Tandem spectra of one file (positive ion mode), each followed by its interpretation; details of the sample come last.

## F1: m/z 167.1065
107.0853 999 (C8H11+ loss of C2H4O2) | 167.1065 595 (C10H15O2+ (precursor)) | 93.0697 424 (C7H9+ loss of C3H6O2) | 121.1010 407 (C9H13+ loss of CH2O2) | 55.0181 358 (C3H3O+ loss of C7H12O) | 139.0751 356 (C8H11O2+ loss of C2H4) | 139.1115 353 (C9H15O+ loss of CO) | 99.0438 264 (C5H7O2+ loss of C5H8) | 79.0541 258 (C6H7+ loss of C4H8O2) | 111.0802 249 (C7H11O+ loss of C3H4O) | 149.0958 244 (C10H13O+ loss of H2O) | 125.0595 206 (C7H9O2+ loss of C3H6) | 97.0646 195 (C6H9O+ loss of C4H6O) | 107.0489 178 (C7H7O+ loss of C3H8O) | 83.0490 174 (C5H7O+ loss of C5H8O) | 69.0699 165 (C5H9+ loss of C5H6O2) | 121.0645 130 (C8H9O+ loss of C2H6O) | 125.0959 125 (C8H13O+ loss of C2H2O) | 95.0853 121 (C7H11+ loss of C3H4O2) | 111.0438 112 (C6H7O2+ loss of C4H8) | 67.0543 107 (C5H7+ loss of C5H8O2) | 81.0697 105 (C6H9+ loss of C4H6O2) | 131.0854 92 (C10H11+ loss of 2 H2O) | 109.0645 81 (C7H9O+ loss of C3H6O) | 135.0439 74 | 105.0696 69 (C8H9+ loss of C2H6O2) | 123.0802 67 (C8H11O+ loss of C2H4O) | 85.0283 67 (C4H5O2+ loss of C6H10)
Call: The ion is C10H15O2+. RT = 7.3 min

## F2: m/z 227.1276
167.1063 999 (C10H15O2+ loss of C2H4O2) | 121.1009 261 (C9H13+ loss of C3H6O4) | 139.1115 253 (C9H15O+ loss of C3H4O3) | 149.0958 201 (C10H13O+ loss of C2H6O3) | 195.1012 157 (C11H15O3+ loss of CH4O) | 107.0853 143 (C8H11+ loss of C4H8O4) | 111.0439 115 (C6H7O2+ loss of C6H12O2) | 93.0696 108 (C7H9+ loss of C5H10O4) | 123.0801 105 (C8H11O+ loss of C4H8O3) | 167.0702 99 (C9H11O3+ loss of C3H8O) | 213.1119 92 (C11H17O4+ loss of CH2) | 95.0853 88 (C7H11+ loss of C5H8O4) | 97.0645 75 (C6H9O+ loss of C6H10O3) | 177.0907 74 (C11H13O2+ loss of CH6O2) | 135.0801 67 (C9H11O+ loss of C3H8O3) | 121.0647 61 (C8H9O+ loss of C4H10O3) | 131.0852 57 (C10H11+ loss of C2H8O4) | 115.0388 56 (C5H7O3+ loss of C7H12O) | 55.0175 54 (C3H3O+ loss of C9H16O3) | 83.0489 52 (C5H7O+ loss of C7H12O3) | 79.0541 52 (C6H7+ loss of C6H12O4) | 199.1118 52 | 139.0752 51 (C8H11O2+ loss of C4H8O2) | 81.0697 44 (C6H9+ loss of C6H10O4) | 195.0651 44 | 125.0595 43 (C7H9O2+ loss of C5H10O2) | 69.0698 39 | 133.1009 39
Call: The ion is C12H19O4+. May be an in-source fragment. RT = 7.3 min

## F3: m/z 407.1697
407.1677 999 (C21H27O8+ (precursor)) | 329.1373 320 (C19H21O5+ loss of C2H6O3) | 361.1641 274 (C20H25O6+ loss of CH2O2) | 311.1268 272 (C19H19O4+ loss of C2H8O4) | 287.1273 270 (C17H19O4+ loss of C4H8O4) | 375.1444 267 | 269.1166 261 (C17H17O3+ loss of C4H10O5) | 389.1571 254 | 241.1221 253 (C16H17O2+ loss of C5H10O6) | 283.1320 247 (C18H19O3+ loss of C3H8O5) | 301.1427 238 (C18H21O4+ loss of C3H6O4) | 227.1062 219 (C15H15O2+ loss of C6H12O6) | 255.1377 219 (C17H19O2+ loss of C4H8O6) | 255.1010 202 (C16H15O3+ loss of C5H12O5) | 343.1532 195 (C20H23O5+ loss of CH2O2 + H2O) | 347.1479 179 (C19H23O6+ loss of C2H4O2) | 315.1227 175 (C18H19O5+ loss of C3H8O3) | 315.1587 174 (C19H23O4+ loss of C2H4O4) | 357.1318 159 (C20H21O6+ loss of CH6O2) | 215.1069 159 (C14H15O2+ loss of C7H12O6) | 241.0861 158 (C15H13O3+ loss of C6H14O5) | 297.1119 158 (C18H17O4+ loss of C3H10O4) | 83.0491 157 (C5H7O+) | 213.0903 154 (C14H13O2+ loss of C7H14O6) | 199.1118 152 (C14H15O+) | 187.1112 152 (C13H15O+) | 347.1146 150 | 203.1057 144 (C13H15O2+)
Call: Likely formula C21H26O8 ([M+H]+, ion C21H27O8+). RT = 7.3 min.
Ranked candidates for C21H26O8 [M+H]+: Ailantinol A, COC(=O)C(C)C1CC(=O)OC2CC3C(C)=CC(=O)C(O)C3(C)C3C(=O)OCC213, p=19%; COC(=O)CC1C(C)C(=O)OC2CC3C(C)=CC(=O)C(O)C3(C)C3C(=O)OCC213, p=4%; other, p=77%

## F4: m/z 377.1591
377.1580 999 (C20H25O7+ (precursor)) | 299.1270 373 (C18H19O4+ loss of C2H6O3) | 331.1532 324 (C19H23O5+ loss of CH2O2) | 257.1169 314 (C16H17O3+ loss of C4H8O4) | 317.1383 307 (C18H21O5+ loss of C2H4O2) | 359.1481 305 (C20H23O6+ loss of H2O) | 271.1321 295 (C17H19O3+ loss of C3H6O4) | 229.1216 268 (C15H17O2+ loss of C5H8O5) | 345.1341 223 | 253.1229 221 | 285.1475 212 (C18H21O3+ loss of C2H4O4) | 211.1114 211 (C15H15O+ loss of C5H10O6) | 225.1272 211 (C16H17O+ loss of C4H8O6) | 243.1380 207 (C16H19O2+ loss of C4H6O5) | 313.1426 207 (C19H21O4+ loss of CH2O2 + H2O) | 285.1122 202 (C17H17O4+ loss of C3H8O3) | 239.1069 194 (C16H15O2+ loss of C4H10O5) | 243.1014 192 (C15H15O3+ loss of C5H10O4) | 183.1165 187 (C14H15+ loss of C6H10O7) | 157.1014 177 (C12H13+) | 215.1065 177 (C14H15O2+ loss of C6H10O5) | 169.1009 168 (C13H13+) | 359.1862 164 | 83.0490 159 (C5H7O+) | 185.1320 159 (C14H17+ loss of C6H8O7) | 185.0956 158 (C13H13O+ loss of C7H12O6) | 227.1066 155 (C15H15O2+ loss of C5H10O5) | 145.1008 150 (C11H13+)
Call: The ion is C20H25O7+. RT = 7.3 min

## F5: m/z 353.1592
353.1574 999 (C18H25O7+ (precursor)) | 275.1273 698 (C16H19O4+ loss of C2H6O3) | 215.1062 572 (C14H15O2+ loss of C4H10O5) | 229.1219 524 (C15H17O2+ loss of C3H8O5) | 201.0905 498 (C13H13O2+ loss of C5H12O5) | 335.1478 487 (C18H23O6+ loss of H2O) | 233.1158 466 (C14H17O3+ loss of C4H8O4) | 247.1321 466 (C15H19O3+ loss of C3H6O4) | 261.1099 461 | 243.1013 434 (C15H15O3+ loss of C3H10O4) | 187.1114 429 (C13H15O+ loss of C5H10O6) | 293.1385 409 (C16H21O5+ loss of C2H4O2) | 219.1011 387 (C13H15O3+ loss of C5H10O4) | 173.0959 372 (C12H13O+ loss of C6H12O6) | 257.1159 363 (C16H17O3+ loss of C2H8O4) | 307.1538 351 (C17H23O5+ loss of CH2O2) | 189.0906 344 (C12H13O2+ loss of C6H12O5) | 247.0947 341 | 205.1213 340 (C13H17O2+ loss of C5H8O5) | 145.1012 339 (C11H13+) | 109.0645 339 (C7H9O+) | 159.0800 337 (C11H11O+ loss of C7H14O6) | 303.1217 335 (C17H19O5+ loss of CH6O2) | 191.1062 332 (C12H15O2+ loss of C6H10O5) | 187.0751 324 (C12H11O2+ loss of C6H14O5) | 119.0851 320 (C9H11+) | 133.1008 314 (C10H13+) | 135.0802 308 (C9H11O+)
Call: Likely formula C18H24O7 ([M+H]+, ion C18H25O7+). RT = 7.3 min

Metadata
Source given for the study: environmental samples
Extract: PPL solid-phase extraction
Material: algae extract 5% in marine DOM
Method: laboratory 16
Project: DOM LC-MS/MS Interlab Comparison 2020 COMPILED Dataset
